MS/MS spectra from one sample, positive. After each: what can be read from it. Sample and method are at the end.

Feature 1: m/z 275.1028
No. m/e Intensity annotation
1 122.060 1
2 157.050 2 C7H9O4+
3 186.092 1
4 189.103 1
5 201.103 2 C12H13N2O+ (loss of C2H2O3)
6 212.165 1
7 229.097 6 C13H13N2O2+ (loss of CH2O2)
8 230.101 1
9 257.092 37 C14H13N2O3+ (loss of H2O)
10 258.096 6
11 275.103 100 C14H15N2O4+ (precursor)
Assignment: Ion C14H15N2O4+, likely [M+H]+ of C14H14N2O4; structure open. RT = 215 s

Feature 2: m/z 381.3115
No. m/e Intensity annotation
1 67.055 6 C5H7+
2 72.081 100 C4H10N+
3 81.070 7 C6H9+
4 89.107 55 C4H13N2+
5 95.086 7 C7H11+
6 98.060 6 C5H8NO+
7 109.101 6 C8H13+
8 115.087 5 C5H11N2O+
9 117.070 3
10 119.086 3
11 131.086 4
12 159.117 4
13 187.112 4
14 229.195 10
15 247.206 5 C17H27O+
16 257.191 4
17 292.227 5 C18H30NO2+ (loss of C4H11NO)
18 328.264 6 C22H34NO+ (loss of 2 H2O + NH3)
19 346.274 10 C22H36NO2+ (loss of H2O + NH3)
20 363.301 33 C22H39N2O2+ (loss of H2O)
21 364.304 8
22 381.311 19 C22H41N2O3+ (precursor)
Assignment: Ion C22H41N2O3+, likely [M+H]+ of C22H40N2O3; structure open. RT = 215 s.
Ranked candidates for C22H40N2O3 [M+H]+: CCCCCC(O)C=CC1CCC(=O)C1CCCCC(=O)NCCCCN (in silico) (0.11); none of these (0.89)

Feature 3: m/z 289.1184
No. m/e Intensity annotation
1 90.977 3
2 91.888 1
3 91.891 2
4 109.065 1
5 121.101 1
6 126.092 2 C7H12NO+
7 135.092 11 C8H11N2+
8 136.095 2
9 153.102 2 C8H13N2O+
10 166.087 5 C9H12NO2+
11 169.086 2 C9H13O3+
12 220.935 2
13 222.789 1
14 230.105 2
15 243.113 20 C14H15N2O2+ (loss of CH2O2)
16 244.116 3
17 255.159 2
18 258.100 4
19 271.108 43 C15H15N2O3+ (loss of H2O)
20 272.111 9
21 289.118 100 C15H17N2O4+ (precursor)
Assignment: Ion C15H17N2O4+, likely [M+H]+ of C15H16N2O4; structure open. Class: Organooxygen compounds. RT = 217 s

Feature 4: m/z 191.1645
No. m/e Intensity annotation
1 57.070 20 C4H9+
2 59.050 100 C3H7O+
3 60.053 3
4 100.024 4
5 110.009 4
6 119.049 33
7 128.020 45
8 129.020 3
9 146.030 5
Assignment: Ion C10H23O3+, likely [M+H]+ of C10H22O3; structure open. Class: Organooxygen compounds. RT = 220 s.
Ranked candidates for C10H22O3 [M+H]+: 1-(1-butoxypropan-2-yloxy)propan-2-ol, CCCCOCC(C)OCC(C)O (0.27); 2-(2-butoxypropoxy)propan-1-ol, CCCCOC(C)COC(C)CO (0.05); 3-(3-butoxypropoxy)propan-1-ol, CCCCOCCCOCCCO (in silico) (0.03); 1-(2-butoxypropoxy)propan-2-ol, CCCCOC(C)COCC(C)O (0.03); none of these (0.62)

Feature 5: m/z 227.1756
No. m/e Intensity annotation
1 55.055 6 C4H7+
2 57.070 6 C4H9+
3 81.070 6 C6H9+
4 83.086 8 C6H11+
5 90.977 56
6 95.086 9 C7H11+
7 100.112 100 C6H14N+
8 101.116 8
9 107.086 5 C8H11+
10 109.065 5 C7H9O+
11 121.101 7 C9H13+
12 123.081 10 C8H11O+
13 149.096 7 C10H13O+ (loss of C2H10N2O)
14 163.940 4
15 175.148 6
16 184.100 14
17 191.107 5
18 209.154 42
19 209.165 32 C12H21N2O+ (loss of H2O)
20 210.157 10
21 210.168 5
22 227.175 48 C12H23N2O2+ (precursor)
Assignment: Composition C12H23N2O2+; not identified further. RT = 226 s

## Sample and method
Source: Homo sapiens
Acquired on: Q Exactive
Preparation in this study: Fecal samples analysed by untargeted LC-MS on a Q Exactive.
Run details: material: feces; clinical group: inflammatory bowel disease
Project: IBD Stool Samples Metabolomics
Tags: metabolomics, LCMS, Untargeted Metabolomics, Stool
